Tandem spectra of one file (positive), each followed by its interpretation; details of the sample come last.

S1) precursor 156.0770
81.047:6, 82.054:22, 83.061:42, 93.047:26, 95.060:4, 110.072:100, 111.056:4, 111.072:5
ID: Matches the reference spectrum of histidine. Formula C6H9N3O2, ion [M+H]+, structure NC(Cc1cnc[nH]1)C(=O)O. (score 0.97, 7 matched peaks). RT = 13 s.
Peaks:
- 111.056: C5H7N2O+
- 110.072: C5H8N3+ histidine immonium
- 95.060: C5H7N2+
- 83.061: C4H7N2+

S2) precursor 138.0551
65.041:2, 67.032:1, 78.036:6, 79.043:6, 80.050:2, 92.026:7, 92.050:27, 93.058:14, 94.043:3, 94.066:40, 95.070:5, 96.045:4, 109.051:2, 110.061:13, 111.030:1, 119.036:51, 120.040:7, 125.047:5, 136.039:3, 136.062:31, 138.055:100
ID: Composition C7H8NO2+; not identified further. Estimated probability 1.00. RT = 15 s.
Peaks:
- 138.055: C7H8NO2+ (precursor)
- 110.061: C6H8NO+
- 96.045: C5H6NO+
- 94.066: C6H8N+
- 92.050: C6H6N+
- 80.050: C5H6N+

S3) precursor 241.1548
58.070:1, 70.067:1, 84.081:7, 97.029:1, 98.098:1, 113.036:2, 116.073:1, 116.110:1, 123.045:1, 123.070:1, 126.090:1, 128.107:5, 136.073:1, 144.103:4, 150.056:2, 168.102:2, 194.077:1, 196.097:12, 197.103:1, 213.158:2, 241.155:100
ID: Composition C12H21N2O3+; not identified further. Estimated probability 0.95. RT = 21 s.
Peaks:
- 241.155: C12H21N2O3+ (precursor)
- 213.158: C11H21N2O2+
- 196.097: C10H14NO3+
- 168.102: C9H14NO2+
- 144.103: C7H14NO2+
- 128.107: C7H14NO+
- 123.045: C7H7O2+
- 113.036: C4H5N2O2+
- 97.029: C5H5O2+
- 84.081: C5H10N+
- 70.067: C4H8N+

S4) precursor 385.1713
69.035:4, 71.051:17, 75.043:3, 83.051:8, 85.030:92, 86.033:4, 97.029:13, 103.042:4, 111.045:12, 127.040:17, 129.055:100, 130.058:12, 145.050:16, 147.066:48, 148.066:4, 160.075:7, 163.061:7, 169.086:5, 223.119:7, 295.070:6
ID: C15H29O11+; most likely C15H28O11 as [M+H]+. No structure assigned. Estimated probability 0.99. RT = 24 s.
Peaks:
- 223.119: C9H19O6+
- 169.086: C9H13O3+
- 163.061: C6H11O5+
- 147.066: C6H11O4+
- 145.050: C6H9O4+
- 129.055: C6H9O3+
- 127.040: C6H7O3+
- 111.045: C6H7O2+
- 97.029: C5H5O2+
- 85.030: C4H5O2+
- 83.051: C5H7O+

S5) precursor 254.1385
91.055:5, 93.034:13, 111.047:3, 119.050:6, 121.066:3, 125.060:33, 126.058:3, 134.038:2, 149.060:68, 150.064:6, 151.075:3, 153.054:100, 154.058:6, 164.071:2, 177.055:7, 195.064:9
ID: Composition C13H20NO4+; not identified further. Estimated probability 0.99. RT = 27 s.
Peaks:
- 195.064: C10H11O4+
- 177.055: C10H9O3+
- 153.054: C8H9O3+
- 149.060: C9H9O2+
- 125.060: C7H9O2+
- 119.050: C8H7O+
- 93.034: C6H5O+
- 91.055: C7H7+

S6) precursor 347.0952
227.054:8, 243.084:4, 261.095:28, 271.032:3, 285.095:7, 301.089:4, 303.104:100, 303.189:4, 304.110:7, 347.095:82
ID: C12H20NaO10+; most likely C12H20O10 as [M+Na]+. No structure assigned. Estimated probability 0.92. RT = 29 s.
Peaks:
- 347.095: C12H20NaO10+ (precursor)
- 303.104: C11H20NaO8+
- 285.095: C11H18NaO7+
- 261.095: C9H18NaO7+

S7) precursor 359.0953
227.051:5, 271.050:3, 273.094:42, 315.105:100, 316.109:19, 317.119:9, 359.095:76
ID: C13H20NaO10+; most likely C13H20O10 as [M+Na]+. No structure assigned. Estimated probability 0.97. RT = 42 s.
Peaks:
- 359.095: C13H20NaO10+ (precursor)
- 315.105: C12H20NaO8+
- 273.094: C10H18NaO7+
- 227.051: C8H12NaO6+

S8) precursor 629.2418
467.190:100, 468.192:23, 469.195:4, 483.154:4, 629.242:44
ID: C27H42NaO15+; most likely C27H42O15 as [M+Na]+. No structure assigned. Estimated probability 0.95. RT = 45 s.
Peaks:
- 629.242: C27H42NaO15+ (precursor)
- 467.190: C21H32NaO10+

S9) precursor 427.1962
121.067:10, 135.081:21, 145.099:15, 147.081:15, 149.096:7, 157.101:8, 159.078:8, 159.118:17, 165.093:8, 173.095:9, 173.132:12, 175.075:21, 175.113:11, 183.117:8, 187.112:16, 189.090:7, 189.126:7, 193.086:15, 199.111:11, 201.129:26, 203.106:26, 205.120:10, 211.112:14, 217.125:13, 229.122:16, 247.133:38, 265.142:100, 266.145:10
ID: Level 3: related to the [M+H]+ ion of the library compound, CC(C=CC1(O)C2(C)COC1(C)CC(OC1OC(CO)C(O)C(O)C1O)C2)=CC(=O)O, with -H2O (-18.0106 Da). 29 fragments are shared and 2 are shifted. That gives C21H31O9+. Treat the relationship as a lead only. RT = 45 s.
Peaks:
- 265.142: C15H21O4+
- 247.133: C15H19O3+
- 229.122: C15H17O2+
- 211.112: C15H15O+
- 205.120: C13H17O2+
- 201.129: C14H17O+
- 199.111: C14H15O+
- 193.086: C11H13O3+
- 189.090: C12H13O2+
- 187.112: C13H15O+
- 183.117: C14H15+
- 175.075: C11H11O2+
- 173.132: C13H17+
- 173.095: C12H13O+
- 159.118: C12H15+
- 157.101: C12H13+
- 147.081: C10H11O+
- 135.081: C9H11O+
- 121.067: C8H9O+

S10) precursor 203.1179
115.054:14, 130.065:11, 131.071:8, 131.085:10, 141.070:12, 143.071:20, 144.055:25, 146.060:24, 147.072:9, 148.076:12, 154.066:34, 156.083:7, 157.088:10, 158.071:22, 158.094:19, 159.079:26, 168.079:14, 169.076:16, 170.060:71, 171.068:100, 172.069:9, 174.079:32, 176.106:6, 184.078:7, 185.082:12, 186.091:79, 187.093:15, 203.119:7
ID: C12H15N2O+; most likely C12H14N2O as [M+H]+. No structure assigned. Estimated probability 0.88. RT = 49 s.
Peaks:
- 203.119: C12H15N2O+ (precursor)
- 186.091: C12H12NO+
- 176.106: C11H14NO+
- 169.076: C11H9N2+
- 168.079: C12H10N+
- 159.079: C11H11O+
- 154.066: C11H8N+
- 148.076: C9H10NO+
- 146.060: C9H8NO+
- 141.070: C11H9+
- 131.085: C10H11+
- 130.065: C9H8N+
- 115.054: C9H7+

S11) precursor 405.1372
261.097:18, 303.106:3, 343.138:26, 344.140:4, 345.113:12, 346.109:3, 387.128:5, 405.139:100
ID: Ion C21H23ClFN2O3+; neutral C21H22ClFN2O3, RDBE 11; structure open. RT = 56 s.
Peaks:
- 405.139: C21H23ClFN2O3+ (precursor)
- 387.128: C21H21ClFN2O2+
- 343.138: C20H21ClFN2+
- 303.106: C17H17ClFN2+

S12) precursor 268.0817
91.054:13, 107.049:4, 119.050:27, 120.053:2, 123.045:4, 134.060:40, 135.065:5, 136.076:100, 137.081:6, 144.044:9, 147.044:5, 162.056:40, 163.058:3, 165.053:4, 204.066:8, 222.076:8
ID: C12H14NO6+; most likely C12H13NO6 as [M+H]+. No structure assigned. Likely class: Carboxylic acids and derivatives. Estimated probability 0.98. RT = 64 s.
Peaks:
- 222.076: C11H12NO4+
- 204.066: C11H10NO3+
- 162.056: C9H8NO2+
- 147.044: C9H7O2+
- 144.044: C9H6NO+
- 136.076: C8H10NO+
- 134.060: C8H8NO+
- 123.045: C7H7O2+
- 119.050: C8H7O+
- 107.049: C7H7O+
- 91.054: C7H7+
Structure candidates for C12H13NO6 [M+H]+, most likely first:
- O=C(O)CC(=O)NC(Cc1ccc(O)cc1)C(=O)O (in silico): 16%
- not listed: 84%

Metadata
Source given for the study: food metagenome
MS platform: maXis
Sample metadata: method: C18 reverse phase, positive ESI, maXis Impact HD; extract: ethanol-water; material: food
Project: GFOP - Food - Plate1-26;28
